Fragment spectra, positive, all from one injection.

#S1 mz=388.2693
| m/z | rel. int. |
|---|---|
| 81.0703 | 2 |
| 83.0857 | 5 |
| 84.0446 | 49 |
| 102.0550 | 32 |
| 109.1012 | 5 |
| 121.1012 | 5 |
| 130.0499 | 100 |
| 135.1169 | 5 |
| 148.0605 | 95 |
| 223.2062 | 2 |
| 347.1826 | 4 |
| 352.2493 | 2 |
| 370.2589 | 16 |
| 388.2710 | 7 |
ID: Likely formula C20H37NO6 ([M+H]+, ion C20H38NO6+). Estimated probability 0.99. RT 5.0 min.
Fragment ions: 388.2710 C20H38NO6+ (precursor); 370.2589 C20H36NO5+ (loss of H2O); 148.0605 C5H10NO4+; 135.1169 C10H15+; 130.0499 C5H8NO3+; 121.1012 C9H13+; 109.1012 C8H13+; 102.0550 C4H8NO2+; 84.0446 C4H6NO+; 83.0857 C6H11+

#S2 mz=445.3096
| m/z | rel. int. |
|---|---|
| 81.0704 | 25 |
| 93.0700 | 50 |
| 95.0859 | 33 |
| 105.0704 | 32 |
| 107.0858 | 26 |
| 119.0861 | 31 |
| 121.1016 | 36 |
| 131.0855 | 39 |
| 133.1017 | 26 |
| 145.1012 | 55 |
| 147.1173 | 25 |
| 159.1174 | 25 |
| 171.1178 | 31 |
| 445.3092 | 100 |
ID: Ion formula probably C31H41O2+. Estimated probability 0.55. RT 5.0 min.
Fragment ions: 445.3092 C31H41O2+ (precursor); 171.1178 C13H15+; 159.1174 C12H15+; 147.1173 C11H15+; 145.1012 C11H13+; 133.1017 C10H13+; 131.0855 C10H11+; 121.1016 C9H13+; 119.0861 C9H11+; 107.0858 C8H11+; 105.0704 C8H9+; 95.0859 C7H11+; 93.0700 C7H9+; 81.0704 C6H9+

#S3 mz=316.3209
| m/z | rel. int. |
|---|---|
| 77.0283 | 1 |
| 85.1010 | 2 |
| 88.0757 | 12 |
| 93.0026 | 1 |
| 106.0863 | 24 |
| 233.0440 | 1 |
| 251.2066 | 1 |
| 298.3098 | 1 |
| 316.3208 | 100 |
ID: The ion is C19H42NO2+. Estimated probability 1.00. RT 5.1 min.
Fragment ions: 316.3208 C19H42NO2+ (precursor); 298.3098 C19H40NO+ (loss of H2O); 85.1010 C6H13+

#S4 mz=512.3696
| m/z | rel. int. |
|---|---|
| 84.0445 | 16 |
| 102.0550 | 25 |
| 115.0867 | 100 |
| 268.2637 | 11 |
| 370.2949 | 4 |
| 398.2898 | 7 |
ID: Likely formula C27H49N3O6 ([M+H]+, ion C27H50N3O6+). Likely class: Carboxylic acids and derivatives. Estimated probability 0.92. RT 5.2 min.
Ranked candidates for C27H49N3O6 [M+H]+: CCCCCCCCCCCCCCC(O)CC(=O)NC(CCC(=O)O)C(=O)N1CCCC1C(N)=O (in silico), p=0.06; CCCCCCCCCCCCCCC(O)CC(=O)NC(CCC(=O)O)C(=O)NC1CCCNC1=O (in silico), p=0.04; none of these, p=0.90
Fragment ions: 398.2898 C22H40NO5+; 370.2949 C21H40NO4+; 268.2637 C17H34NO+; 115.0867 C5H11N2O+; 102.0550 C4H8NO2+; 84.0445 C4H6NO+

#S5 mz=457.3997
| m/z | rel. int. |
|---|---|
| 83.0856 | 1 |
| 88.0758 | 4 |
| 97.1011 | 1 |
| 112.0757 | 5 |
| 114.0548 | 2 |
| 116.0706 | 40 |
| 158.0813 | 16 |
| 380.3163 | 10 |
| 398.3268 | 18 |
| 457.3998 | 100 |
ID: The ion is C26H53N2O4+. Estimated probability 0.99. RT 5.2 min.
Fragment ions: 457.3998 C26H53N2O4+ (precursor); 398.3268 C23H44NO4+ (loss of C3H9N); 380.3163 C23H42NO3+ (loss of C3H11NO); 158.0813 C7H12NO3+; 116.0706 C5H10NO2+; 112.0757 C6H10NO+; 88.0758 C4H10NO+

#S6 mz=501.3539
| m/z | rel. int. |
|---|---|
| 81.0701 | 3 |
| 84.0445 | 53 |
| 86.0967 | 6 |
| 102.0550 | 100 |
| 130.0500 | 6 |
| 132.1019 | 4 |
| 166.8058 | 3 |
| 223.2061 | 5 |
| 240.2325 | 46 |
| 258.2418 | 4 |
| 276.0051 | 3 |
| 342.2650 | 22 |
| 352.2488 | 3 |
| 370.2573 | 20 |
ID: Likely formula C26H48N2O7 ([M+H]+, ion C26H49N2O7+). Estimated probability 1.00. RT 5.2 min.
Fragment ions: 370.2573 C20H36NO5+; 342.2650 C19H36NO4+; 258.2418 C15H32NO2+; 240.2325 C15H30NO+; 223.2061 C15H27O+; 132.1019 C6H14NO2+; 130.0500 C5H8NO3+; 102.0550 C4H8NO2+; 86.0967 C5H12N+; 84.0445 C4H6NO+

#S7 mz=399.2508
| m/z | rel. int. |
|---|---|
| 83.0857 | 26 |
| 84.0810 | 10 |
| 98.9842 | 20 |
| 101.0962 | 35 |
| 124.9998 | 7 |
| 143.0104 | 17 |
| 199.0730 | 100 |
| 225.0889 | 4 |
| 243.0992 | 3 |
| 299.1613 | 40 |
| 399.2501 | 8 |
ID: [M+H]+ of Tri(butoxyethyl)phosphate (C18H39O7P); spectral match. CCCCOCCOP(=O)(OCCOCCCC)OCCOCCCC. RT 5.2 min.
Fragment ions: 399.2501 C18H40O7P+ (precursor); 299.1613 C12H28O6P+ (piece *OP(=O)(OCCOCCCC)OCCOCCCC); 243.0992 C8H20O6P+; 225.0889 C8H18O5P+; 199.0730 C6H16O5P+; 143.0104 C2H8O5P+; 124.9998 C2H6O4P+; 101.0962 C6H13O+ (piece *CCOCCCC); 98.9842 H4O4P+; 83.0857 C6H11+

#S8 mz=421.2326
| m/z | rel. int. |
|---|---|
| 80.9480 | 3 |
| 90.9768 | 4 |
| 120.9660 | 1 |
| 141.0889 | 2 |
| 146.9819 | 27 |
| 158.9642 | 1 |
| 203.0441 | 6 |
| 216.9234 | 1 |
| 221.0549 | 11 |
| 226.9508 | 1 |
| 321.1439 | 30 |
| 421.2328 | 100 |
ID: Likely formula C18H39O7P ([M+Na]+, ion C18H39NaO7P+). Estimated probability 0.99. RT 5.3 min.
Ranked candidates for C18H39O7P [M+Na]+: Tri(butoxyethyl)phosphate, CCCCOCCOP(=O)(OCCOCCCC)OCCOCCCC, p=0.17; none of these, p=0.83
Fragment ions: 421.2328 C18H39NaO7P+ (precursor); 321.1439 C12H27NaO6P+; 221.0549 C6H15NaO5P+; 203.0441 C6H13NaO4P+; 146.9819 C2H5NaO4P+; 141.0889 C6H14NaO2+

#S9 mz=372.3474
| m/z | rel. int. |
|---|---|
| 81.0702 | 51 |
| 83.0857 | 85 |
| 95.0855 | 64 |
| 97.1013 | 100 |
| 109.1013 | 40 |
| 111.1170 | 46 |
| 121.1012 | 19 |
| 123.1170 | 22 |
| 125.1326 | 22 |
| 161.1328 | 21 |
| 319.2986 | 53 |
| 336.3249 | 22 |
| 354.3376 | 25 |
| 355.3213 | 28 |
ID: The ion is C22H46NO3+. Estimated probability 1.00. RT 5.3 min.
Fragment ions: 355.3213 C22H43O3+ (loss of NH3); 354.3376 C22H44NO2+ (loss of H2O); 336.3249 C22H42NO+ (loss of 2 H2O); 319.2986 C22H39O+ (loss of 2 H2O + NH3); 161.1328 C12H17+; 125.1326 C9H17+; 123.1170 C9H15+; 121.1012 C9H13+; 111.1170 C8H15+; 109.1013 C8H13+; 97.1013 C7H13+; 95.0855 C7H11+; 83.0857 C6H11+; 81.0702 C6H9+

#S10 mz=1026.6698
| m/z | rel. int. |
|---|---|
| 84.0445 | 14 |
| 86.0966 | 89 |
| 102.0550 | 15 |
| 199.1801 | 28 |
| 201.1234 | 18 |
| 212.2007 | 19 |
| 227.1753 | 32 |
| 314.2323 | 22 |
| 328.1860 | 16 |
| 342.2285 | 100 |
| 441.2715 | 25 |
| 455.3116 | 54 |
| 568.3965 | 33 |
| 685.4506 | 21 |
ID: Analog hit: Surfactin A | CC(C)CCCCCCCC1CC(=O)NC(CCC(=O)O)C(=O)NC(CC(C)C)C(=O)NC(CC(C)C)C(=O)NC(C(C)C)C(=O)NC(CC(=O)O)C(=O)NC(CC(C)C)C(=O)NC(CC(C)C)C(=O)O1 | [M+H]+ | delta +18.0106 | +H2O. That gives C51H92N7O14+. The scaffold is a hypothesis. RT 5.4 min.
Fragment ions: 328.1860 C15H26N3O5+; 314.2323 C17H32NO4+; 227.1753 C12H23N2O2+; 212.2007 C13H26NO+; 201.1234 C9H17N2O3+; 199.1801 C11H23N2O+; 102.0550 C4H8NO2+; 86.0966 C5H12N+; 84.0445 C4H6NO+

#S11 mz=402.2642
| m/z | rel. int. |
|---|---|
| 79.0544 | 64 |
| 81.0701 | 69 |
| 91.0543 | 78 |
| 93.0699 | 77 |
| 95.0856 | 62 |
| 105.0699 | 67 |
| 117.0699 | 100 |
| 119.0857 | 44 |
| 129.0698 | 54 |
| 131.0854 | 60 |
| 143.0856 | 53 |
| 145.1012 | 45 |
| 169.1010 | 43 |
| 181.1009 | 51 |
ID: The ion is C24H36NO4+. Estimated probability 1.00. RT 5.4 min.
Fragment ions: 181.1009 C14H13+; 169.1010 C13H13+; 145.1012 C11H13+; 143.0856 C11H11+; 131.0854 C10H11+; 129.0698 C10H9+; 119.0857 C9H11+; 117.0699 C9H9+; 105.0699 C8H9+; 95.0856 C7H11+; 93.0699 C7H9+; 91.0543 C7H7+; 81.0701 C6H9+; 79.0544 C6H7+

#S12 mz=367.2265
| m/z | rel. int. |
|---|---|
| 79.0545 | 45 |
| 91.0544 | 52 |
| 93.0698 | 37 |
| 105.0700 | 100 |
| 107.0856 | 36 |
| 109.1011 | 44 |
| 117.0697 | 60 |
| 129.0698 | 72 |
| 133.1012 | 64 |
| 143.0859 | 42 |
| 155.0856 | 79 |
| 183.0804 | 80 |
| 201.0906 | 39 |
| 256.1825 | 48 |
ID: The ion is C24H31O3+. Estimated probability 1.00. RT 5.4 min.
Fragment ions: 256.1825 C18H24O+•; 201.0906 C13H13O2+; 183.0804 C13H11O+; 155.0856 C12H11+; 143.0859 C11H11+; 133.1012 C10H13+; 129.0698 C10H9+; 117.0697 C9H9+; 109.1011 C8H13+; 107.0856 C8H11+; 105.0700 C8H9+; 93.0698 C7H9+; 91.0544 C7H7+; 79.0545 C6H7+

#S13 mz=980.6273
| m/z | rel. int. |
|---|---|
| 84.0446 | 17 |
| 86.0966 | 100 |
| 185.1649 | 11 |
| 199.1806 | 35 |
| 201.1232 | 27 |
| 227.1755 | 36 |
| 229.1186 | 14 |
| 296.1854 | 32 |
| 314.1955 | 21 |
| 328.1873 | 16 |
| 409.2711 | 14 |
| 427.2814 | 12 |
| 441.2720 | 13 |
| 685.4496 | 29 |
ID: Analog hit: Surfactin A | CC(C)CCCCCCCC1CC(=O)NC(CCC(=O)O)C(=O)NC(CC(C)C)C(=O)NC(CC(C)C)C(=O)NC(C(C)C)C(=O)NC(CC(=O)O)C(=O)NC(CC(C)C)C(=O)NC(CC(C)C)C(=O)O1 | [M+H]+ | delta -28.0313 | -C2H4. Ion C49H86N7O13+, neutral C49H85N7O13. The formula is firmer than the structure. RT 5.4 min.
Fragment ions: 441.2720 C21H37N4O6+; 296.1854 C16H26NO4+; 227.1755 C12H23N2O2+; 201.1232 C9H17N2O3+; 199.1806 C11H23N2O+; 185.1649 C10H21N2O+; 86.0966 C5H12N+; 84.0446 C4H6NO+

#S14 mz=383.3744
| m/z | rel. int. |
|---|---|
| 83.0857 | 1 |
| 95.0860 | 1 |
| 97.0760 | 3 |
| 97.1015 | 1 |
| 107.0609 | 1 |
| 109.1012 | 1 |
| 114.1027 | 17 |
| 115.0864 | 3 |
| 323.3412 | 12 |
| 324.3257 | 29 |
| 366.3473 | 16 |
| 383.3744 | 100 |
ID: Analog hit: a known compound | CCCCCCCCCCCCCCCC(=O)NCCCCN=C(N)N | [M+H]+ | delta +14.0157 | +CH2. That gives C22H46N4O ([M+H]+). Probably one more CH2 (methylated form or homolog); the site is not known. RT 5.4 min.
Fragment ions: 383.3744 C22H47N4O+ (precursor); 366.3473 C22H44N3O+ (loss of NH3); 324.3257 C21H42NO+ (loss of CH5N3); 323.3412 C21H43N2+ (loss of CH4N2O); 115.0864 C5H11N2O+; 114.1027 C5H12N3+; 109.1012 C8H13+; 97.0760 C5H9N2+; 95.0860 C7H11+

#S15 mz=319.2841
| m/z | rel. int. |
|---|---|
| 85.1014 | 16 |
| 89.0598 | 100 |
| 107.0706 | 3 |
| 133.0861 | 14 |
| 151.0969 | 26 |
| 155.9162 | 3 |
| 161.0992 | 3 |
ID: C18H38O4, [M+H]+: Triethylene Glycol Monododecyl Ether or an isomer (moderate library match). CCCCCCCCCCCCOCCOCCOCCO Chain, branch and double-bond positions are not determined. RT 5.5 min.
Fragment ions: 151.0969 C6H15O4+; 107.0706 C4H11O3+; 85.1014 C6H13+

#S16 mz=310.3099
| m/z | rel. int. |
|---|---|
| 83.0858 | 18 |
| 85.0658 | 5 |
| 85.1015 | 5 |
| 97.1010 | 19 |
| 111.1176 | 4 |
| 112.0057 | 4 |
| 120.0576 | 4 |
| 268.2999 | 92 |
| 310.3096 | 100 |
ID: The ion is C20H40NO+. Estimated probability 1.00. RT 5.5 min.
Ranked candidates for C20H41NO2 [M+H-H2O]+: CCCCCCCCCCCCCCCCCC(O)CC(N)=O (in silico), p=0.06; none of these, p=0.94
Fragment ions: 310.3096 C20H40NO+ (precursor); 268.2999 C18H38N+ (loss of C2H2O); 111.1176 C8H15+; 97.1010 C7H13+; 85.1015 C6H13+; 83.0858 C6H11+

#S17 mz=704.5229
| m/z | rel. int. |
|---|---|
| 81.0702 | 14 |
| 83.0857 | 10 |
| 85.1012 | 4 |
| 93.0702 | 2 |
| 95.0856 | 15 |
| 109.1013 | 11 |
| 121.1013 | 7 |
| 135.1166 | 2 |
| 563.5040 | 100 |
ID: PE 33:1, C38H74NO8P, [M+H]+; phosphatidylethanolamine by its class-specific fragments. RT 5.6 min.
Fragment ions: 563.5040 C36H67O4+; 121.1013 C9H13+; 109.1013 C8H13+; 95.0856 C7H11+; 83.0857 C6H11+; 81.0702 C6H9+

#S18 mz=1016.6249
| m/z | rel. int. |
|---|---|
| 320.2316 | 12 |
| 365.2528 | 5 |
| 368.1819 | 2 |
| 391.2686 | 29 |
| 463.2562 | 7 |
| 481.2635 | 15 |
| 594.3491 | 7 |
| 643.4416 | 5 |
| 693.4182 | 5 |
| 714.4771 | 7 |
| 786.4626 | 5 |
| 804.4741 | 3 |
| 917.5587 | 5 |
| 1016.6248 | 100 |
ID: Likely formula C50H87N7O13 ([M+Na]+, ion C50H87N7NaO13+). Estimated probability 0.97. RT 5.6 min.
Ranked candidates for C50H87N7O13 [M+Na]+: CC(C)CCCCCCCC1CC(=O)NC(CCC(=O)O)C(=O)NC(CC(C)C)C(=O)NC(CC(C)C)C(=O)NC(C(C)C)C(=O)NC(CC(=O)O)C(=O)NC(CC(C)C)C(=O)NC(C(C)C)C(=O)O1, p=0.43; CCC(C)CCCCCCC1CC(=O)NC(CCC(=O)O)C(=O)NC(CC(C)C)C(=O)NC(CC(C)C)C(=O)NC(C(C)C)C(=O)NC(CC(=O)O)C(=O)NC(CC(C)C)C(=O)NC(C(C)C)C(=O)O1, p=0.06; none of these, p=0.51
Fragment ions: 1016.6248 C50H87N7NaO13+ (precursor); 320.2316 C16H31N3NaO2+

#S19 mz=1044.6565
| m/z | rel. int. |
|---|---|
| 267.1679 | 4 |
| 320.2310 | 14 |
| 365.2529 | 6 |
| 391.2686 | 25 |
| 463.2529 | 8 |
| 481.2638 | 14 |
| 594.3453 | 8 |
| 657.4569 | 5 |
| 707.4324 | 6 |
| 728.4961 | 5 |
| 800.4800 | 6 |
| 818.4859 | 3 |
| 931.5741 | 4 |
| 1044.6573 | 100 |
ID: C52H91N7O13, seen as [M+Na]+. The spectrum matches Surfactin B, N1C(=O)C(C(C)C)NC(=O)C(CC(C)C)NC(=O)C(CC(C)C)NC(=O)C(CCC(=O)O)NC(=O)CC(CCCCCCCCC(C)C)OC(=O)C(CC(C)C)NC(=O)C(CC(C)C)NC(=O)C1CC(=O)O (MSI level 2). Chain, branch and double-bond positions are not determined. RT 5.6 min.
Fragment ions: 1044.6573 C52H91N7NaO13+ (precursor); 267.1679 C12H24N2NaO3+

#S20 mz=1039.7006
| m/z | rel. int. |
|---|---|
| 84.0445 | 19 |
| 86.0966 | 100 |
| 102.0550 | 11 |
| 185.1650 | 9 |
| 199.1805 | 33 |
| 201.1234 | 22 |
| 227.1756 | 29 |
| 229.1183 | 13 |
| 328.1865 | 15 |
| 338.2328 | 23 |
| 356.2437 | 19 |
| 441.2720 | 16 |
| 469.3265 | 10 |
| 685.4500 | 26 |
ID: [M+NH4]+ of C52H91N7O13: Surfactin B, CC(C)CCCCCCCCC1CC(=O)NC(CCC(=O)O)C(=O)NC(CC(C)C)C(=O)NC(CC(C)C)C(=O)NC(C(C)C)C(=O)NC(CC(=O)O)C(=O)NC(CC(C)C)C(=O)NC(CC(C)C)C(=O)O1, or an isomer much like it. Estimated probability 0.98. RT 5.7 min.
Ranked candidates for C52H91N7O13 [M+NH4]+: Surfactin B, CC(C)CCCCCCCCC1CC(=O)NC(CCC(=O)O)C(=O)NC(CC(C)C)C(=O)NC(CC(C)C)C(=O)NC(C(C)C)C(=O)NC(CC(=O)O)C(=O)NC(CC(C)C)C(=O)NC(CC(C)C)C(=O)O1, p=0.17; Surfactin, CCCCCCCCCCCC1CC(=O)NC(CCC(=O)O)C(=O)NC(CC(C)C)C(=O)NC(CC(C)C)C(=O)NC(C(C)C)C(=O)NC(CC(=O)O)C(=O)NC(CC(C)C)C(=O)NC(CC(C)C)C(=O)O1, p=0.09; CCC(C)C1NC(=O)C(CC(C)C)NC(=O)C(CC(=O)O)NC(=O)C(C(C)C)NC(=O)C(CC(C)C)NC(=O)C(CC(C)C)NC(=O)C(CCC(=O)O)NC(=O)CC(CCCCCCCCC(C)C)OC1=O, p=0.06; CCC(C)CCCCCCCC1CC(=O)NC(CCC(=O)O)C(=O)NC(CC(C)C)C(=O)NC(CC(C)C)C(=O)NC(C(C)C)C(=O)NC(CC(=O)O)C(=O)NC(CC(C)C)C(=O)NC(CC(C)C)C(=O)O1, p=0.04; none of these, p=0.64
Fragment ions: 328.1865 C15H26N3O5+; 229.1183 C10H17N2O4+; 227.1756 C12H23N2O2+; 201.1234 C9H17N2O3+; 199.1805 C11H23N2O+; 185.1650 C10H21N2O+; 102.0550 C4H8NO2+; 86.0966 C5H12N+; 84.0445 C4H6NO+

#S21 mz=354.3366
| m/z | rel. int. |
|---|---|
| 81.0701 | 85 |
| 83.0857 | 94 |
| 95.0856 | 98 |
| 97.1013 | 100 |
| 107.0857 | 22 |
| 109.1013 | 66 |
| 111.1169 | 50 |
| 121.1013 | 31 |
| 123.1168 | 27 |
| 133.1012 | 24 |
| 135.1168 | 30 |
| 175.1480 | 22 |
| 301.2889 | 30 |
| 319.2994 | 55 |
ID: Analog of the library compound (NCCCCCCCCCCCCCCCC(=O)C1CCCCC1); mass difference +15.9949, +O. Formula C22H43NO2, [M+H]+. The scaffold is a hypothesis. RT 5.7 min.
Fragment ions: 319.2994 C22H39O+ (loss of H2O + NH3); 135.1168 C10H15+; 123.1168 C9H15+; 121.1013 C9H13+; 111.1169 C8H15+; 109.1013 C8H13+; 107.0857 C8H11+; 97.1013 C7H13+; 95.0856 C7H11+; 83.0857 C6H11+; 81.0701 C6H9+

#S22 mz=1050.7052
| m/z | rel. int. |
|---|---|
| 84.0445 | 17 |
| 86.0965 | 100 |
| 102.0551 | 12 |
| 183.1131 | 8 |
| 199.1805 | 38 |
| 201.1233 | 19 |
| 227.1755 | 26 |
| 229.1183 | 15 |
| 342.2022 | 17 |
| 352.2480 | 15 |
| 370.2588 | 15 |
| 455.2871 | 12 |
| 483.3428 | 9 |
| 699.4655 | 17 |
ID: Likely formula C54H95N7O13 ([M+H]+, ion C54H96N7O13+). Estimated probability 0.98. RT 5.8 min.
Ranked candidates for C54H95N7O13 [M+H]+: CC(C)CCCCCCCCCC1CC(=O)NC(CCC(=O)O)C(=O)NC(CC(C)C)C(=O)NC(CC(C)C)C(=O)NC(CC(C)C)C(=O)NC(CC(=O)O)C(=O)NC(CC(C)C)C(=O)NC(CC(C)C)C(=O)O1 (in silico), p=0.19; [Ile4,7]Surfactin, CCCCCCCCCCCCC1CC(=O)NC(CCC(=O)O)C(=O)NC(CC(C)C)C(=O)NC(CC(C)C)C(=O)NC(C(C)CC)C(=O)NC(CC(=O)O)C(=O)NC(CC(C)C)C(=O)NC(C(C)CC)C(=O)O1, p=0.03; none of these, p=0.78
Fragment ions: 229.1183 C10H17N2O4+; 227.1755 C12H23N2O2+; 201.1233 C9H17N2O3+; 199.1805 C11H23N2O+; 183.1131 C9H15N2O2+; 102.0551 C4H8NO2+; 86.0965 C5H12N+; 84.0445 C4H6NO+

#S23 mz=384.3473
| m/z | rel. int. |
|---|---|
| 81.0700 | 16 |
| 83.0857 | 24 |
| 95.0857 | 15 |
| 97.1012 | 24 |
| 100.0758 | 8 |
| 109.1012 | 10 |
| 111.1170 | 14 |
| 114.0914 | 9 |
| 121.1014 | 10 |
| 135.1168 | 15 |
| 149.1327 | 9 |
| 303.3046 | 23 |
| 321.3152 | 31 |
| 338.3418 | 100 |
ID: Likely formula C23H45NO3 ([M+H]+, ion C23H46NO3+). Estimated probability 0.98. RT 5.8 min.
Ranked candidates for C23H45NO3 [M+H]+: 23-amino-23-oxotricosanoic acid, NC(=O)CCCCCCCCCCCCCCCCCCCCCC(=O)O, p=0.14; none of these, p=0.86
Fragment ions: 338.3418 C22H44NO+ (loss of CH2O2); 321.3152 C22H41O+ (loss of CH5NO2); 303.3046 C22H39+ (loss of CH7NO3); 149.1327 C11H17+; 135.1168 C10H15+; 121.1014 C9H13+; 114.0914 C6H12NO+; 111.1170 C8H15+; 109.1012 C8H13+; 100.0758 C5H10NO+; 97.1012 C7H13+; 95.0857 C7H11+; 83.0857 C6H11+; 81.0700 C6H9+

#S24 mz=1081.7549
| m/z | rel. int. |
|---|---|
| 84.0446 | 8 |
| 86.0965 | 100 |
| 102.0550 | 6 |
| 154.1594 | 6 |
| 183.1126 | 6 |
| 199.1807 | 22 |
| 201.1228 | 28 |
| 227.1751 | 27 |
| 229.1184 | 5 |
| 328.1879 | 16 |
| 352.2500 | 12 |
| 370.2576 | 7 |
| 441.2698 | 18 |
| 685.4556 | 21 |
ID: Likely formula C55H97N7O13 ([M+NH4]+, ion C55H101N8O13+). Likely class: Peptidomimetics. Estimated probability 0.93. RT 5.8 min.
Fragment ions: 229.1184 C10H17N2O4+; 227.1751 C12H23N2O2+; 201.1228 C9H17N2O3+; 199.1807 C11H23N2O+; 183.1126 C9H15N2O2+; 154.1594 C10H20N+; 102.0550 C4H8NO2+; 86.0965 C5H12N+; 84.0446 C4H6NO+

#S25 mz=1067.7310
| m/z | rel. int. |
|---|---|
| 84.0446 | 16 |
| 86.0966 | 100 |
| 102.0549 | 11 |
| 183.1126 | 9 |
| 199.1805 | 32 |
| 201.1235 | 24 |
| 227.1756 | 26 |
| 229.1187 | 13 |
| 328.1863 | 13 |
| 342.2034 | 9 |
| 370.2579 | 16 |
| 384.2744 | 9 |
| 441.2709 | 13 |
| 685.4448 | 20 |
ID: [M+NH4]+ of C54H95N7O13: Surfactin D, CC(C)CCCCCCCCCCC1CC(=O)NC(CCC(=O)O)C(=O)NC(CC(C)C)C(=O)NC(CC(C)C)C(=O)NC(C(C)C)C(=O)NC(CC(=O)O)C(=O)NC(CC(C)C)C(=O)NC(CC(C)C)C(=O)O1, or an isomer much like it. Estimated probability 0.96. RT 5.8 min.
Ranked candidates for C54H95N7O13 [M+NH4]+: Surfactin D, CC(C)CCCCCCCCCCC1CC(=O)NC(CCC(=O)O)C(=O)NC(CC(C)C)C(=O)NC(CC(C)C)C(=O)NC(C(C)C)C(=O)NC(CC(=O)O)C(=O)NC(CC(C)C)C(=O)NC(CC(C)C)C(=O)O1, p=0.14; CCCCCCCCCCCCCC1CC(=O)NC(CCC(=O)O)C(=O)NC(CC(C)C)C(=O)NC(CC(C)C)C(=O)NC(C(C)C)C(=O)NC(CC(=O)O)C(=O)NC(CC(C)C)C(=O)NC(CC(C)C)C(=O)O1 (in silico), p=0.04; none of these, p=0.82
Fragment ions: 328.1863 C15H26N3O5+; 227.1756 C12H23N2O2+; 201.1235 C9H17N2O3+; 199.1805 C11H23N2O+; 183.1126 C9H15N2O2+; 102.0549 C4H8NO2+; 86.0966 C5H12N+; 84.0446 C4H6NO+

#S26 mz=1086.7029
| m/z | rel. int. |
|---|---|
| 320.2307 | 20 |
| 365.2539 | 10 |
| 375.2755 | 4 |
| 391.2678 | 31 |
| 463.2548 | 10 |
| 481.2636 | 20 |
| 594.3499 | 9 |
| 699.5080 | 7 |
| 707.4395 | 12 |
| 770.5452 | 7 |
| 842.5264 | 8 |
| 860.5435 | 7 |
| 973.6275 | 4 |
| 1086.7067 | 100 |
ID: Level 3: related to the [M+Na]+ ion of Surfactin B, CC(C)CCCCCCCCC1CC(=O)NC(CCC(=O)O)C(=O)NC(CC(C)C)C(=O)NC(CC(C)C)C(=O)NC(C(C)C)C(=O)NC(CC(=O)O)C(=O)NC(CC(C)C)C(=O)NC(CC(C)C)C(=O)O1, with +C3H6 (+42.0470 Da). So [M+Na]+ of C55H97N7O13. Probably C3H6 more (longer chain); the site is not known. Treat the relationship as a lead only. RT 5.9 min.

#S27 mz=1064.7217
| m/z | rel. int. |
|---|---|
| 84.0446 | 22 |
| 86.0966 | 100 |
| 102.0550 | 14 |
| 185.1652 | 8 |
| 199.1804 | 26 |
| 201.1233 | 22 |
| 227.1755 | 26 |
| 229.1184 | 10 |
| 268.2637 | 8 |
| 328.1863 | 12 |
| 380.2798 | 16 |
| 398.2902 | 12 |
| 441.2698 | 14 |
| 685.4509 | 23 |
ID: Level 3: related to the [M+H]+ ion of Surfactin B, CC(C)CCCCCCCCC1CC(=O)NC(CCC(=O)O)C(=O)NC(CC(C)C)C(=O)NC(CC(C)C)C(=O)NC(C(C)C)C(=O)NC(CC(=O)O)C(=O)NC(CC(C)C)C(=O)NC(CC(C)C)C(=O)O1, with +C3H6 (+42.0470 Da). Ion C55H98N7O13+, neutral C55H97N7O13. Likely change: C3H6 more (longer chain). RT 5.9 min.
Fragment ions: 328.1863 C15H26N3O5+; 268.2637 C17H34NO+; 229.1184 C10H17N2O4+; 227.1755 C12H23N2O2+; 201.1233 C9H17N2O3+; 199.1804 C11H23N2O+; 185.1652 C10H21N2O+; 102.0550 C4H8NO2+; 86.0966 C5H12N+; 84.0446 C4H6NO+

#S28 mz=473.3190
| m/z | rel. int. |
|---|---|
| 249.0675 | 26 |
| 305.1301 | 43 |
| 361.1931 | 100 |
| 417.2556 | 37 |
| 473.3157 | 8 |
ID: Likely formula C29H45O3P ([M+H]+, ion C29H46O3P+). Estimated probability 0.92. RT 6.0 min.
Ranked candidates for C29H45O3P [M+H]+: CC(C)(C)c1ccc(OP(C)(=O)Oc2ccc(C(C)(C)C)cc2C(C)(C)C)c(C(C)(C)C)c1, p=0.25; bis(2,4-ditert-butylphenyl) methyl phosphite, COP(Oc1ccc(C(C)(C)C)cc1C(C)(C)C)Oc1ccc(C(C)(C)C)cc1C(C)(C)C, p=0.14; Cc1cc(C(C)(C)C)c(OP(O)Oc2ccc(C(C)(C)C)cc2C(C)(C)C)c(C(C)(C)C)c1, p=0.11; none of these, p=0.50
Fragment ions: 473.3157 C29H46O3P+ (precursor); 417.2556 C25H38O3P+ (loss of C4H8); 361.1931 C21H30O3P+; 305.1301 C17H22O3P+; 249.0675 C13H14O3P+

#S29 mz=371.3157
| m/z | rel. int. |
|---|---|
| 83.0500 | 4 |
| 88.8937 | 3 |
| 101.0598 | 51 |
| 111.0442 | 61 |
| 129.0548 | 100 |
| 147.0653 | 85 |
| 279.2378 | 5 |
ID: [M+H]+ of C22H42O4. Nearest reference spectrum Di(2-ethylhexyl) adipate, C(=O)(CCCCC(=O)OCC(CC)CCCC)OCC(CC)CCCC; the fit is partial, so an isomer is as likely. RT 6.0 min.
Fragment ions: 147.0653 C6H11O4+; 129.0548 C6H9O3+; 111.0442 C6H7O2+; 101.0598 C5H9O2+; 83.0500 C5H7O+

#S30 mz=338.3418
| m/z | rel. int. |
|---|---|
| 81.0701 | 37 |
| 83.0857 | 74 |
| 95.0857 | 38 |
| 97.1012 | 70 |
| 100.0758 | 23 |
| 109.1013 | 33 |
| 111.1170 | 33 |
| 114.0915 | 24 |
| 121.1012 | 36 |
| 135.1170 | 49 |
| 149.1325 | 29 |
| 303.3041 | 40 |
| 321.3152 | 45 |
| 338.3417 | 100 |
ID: The ion is C22H44NO+. Likely class: Fatty Acyls. Possibly formed in the source. Estimated probability 1.00. RT 6.2 min.
Fragment ions: 338.3417 C22H44NO+ (precursor); 321.3152 C22H41O+ (loss of NH3); 303.3041 C22H39+ (loss of H2O + NH3); 149.1325 C11H17+; 135.1170 C10H15+; 121.1012 C9H13+; 114.0915 C6H12NO+; 111.1170 C8H15+; 109.1013 C8H13+; 100.0758 C5H10NO+; 97.1012 C7H13+; 95.0857 C7H11+; 83.0857 C6H11+; 81.0701 C6H9+

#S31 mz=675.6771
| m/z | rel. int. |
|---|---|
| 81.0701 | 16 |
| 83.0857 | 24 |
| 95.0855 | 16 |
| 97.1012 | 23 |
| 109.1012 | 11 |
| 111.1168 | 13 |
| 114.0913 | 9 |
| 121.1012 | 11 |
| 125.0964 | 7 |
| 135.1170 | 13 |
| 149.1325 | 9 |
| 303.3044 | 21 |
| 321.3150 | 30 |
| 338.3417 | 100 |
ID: The ion is C44H87N2O2+. Estimated probability 0.99. RT 6.2 min.
Fragment ions: 338.3417 C22H44NO+; 321.3150 C22H41O+; 303.3044 C22H39+; 149.1325 C11H17+; 135.1170 C10H15+; 125.0964 C8H13O+; 121.1012 C9H13+; 114.0913 C6H12NO+; 111.1168 C8H15+; 109.1012 C8H13+; 97.1012 C7H13+; 95.0855 C7H11+; 83.0857 C6H11+; 81.0701 C6H9+

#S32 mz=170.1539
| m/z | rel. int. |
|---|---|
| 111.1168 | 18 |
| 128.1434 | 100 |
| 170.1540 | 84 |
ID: Likely formula C10H19NO ([M+H]+, ion C10H20NO+). Estimated probability 0.90. RT 7.4 min.
Ranked candidates for C10H19NO [M+H]+: 1-(azonan-1-yl)ethanone, CC(=O)N1CCCCCCCC1, p=0.14; none of these, p=0.86
Fragment ions: 170.1540 C10H20NO+ (precursor); 128.1434 C8H18N+ (loss of C2H2O); 111.1168 C8H15+ (loss of C2H5NO)

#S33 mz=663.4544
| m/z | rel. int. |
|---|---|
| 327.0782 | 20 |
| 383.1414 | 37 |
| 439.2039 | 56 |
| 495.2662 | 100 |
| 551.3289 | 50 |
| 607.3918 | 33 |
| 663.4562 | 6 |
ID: Tris(2,4-di-tert-butylphenyl)phosphate, C42H63O4P, [M+H]+, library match (level 2). SMILES CC(C)(C)c1ccc(OP(=O)(Oc2ccc(C(C)(C)C)cc2C(C)(C)C)Oc2ccc(C(C)(C)C)cc2C(C)(C)C)c(C(C)(C)C)c1. RT 7.6 min.
Fragment ions: 663.4562 C42H64O4P+ (precursor); 607.3918 C38H56O4P+ (loss of C4H8); 551.3289 C34H48O4P+; 495.2662 C30H40O4P+; 439.2039 C26H32O4P+; 383.1414 C22H24O4P+

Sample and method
Organism: Bacillus
Mass spectrometer: Q Exactive
Study design: Bacillus strain 6639 was grown on solid medium at two temperatures, 30 C and 37 C, to compare its metabolite profiles. Uninoculated medium runs serve as controls.
Sample: setting: 37 C incubation; medium: M solid medium; strain: 6639
Data set: Bacillus 6639
Keywords: Bacillus 6639
Repository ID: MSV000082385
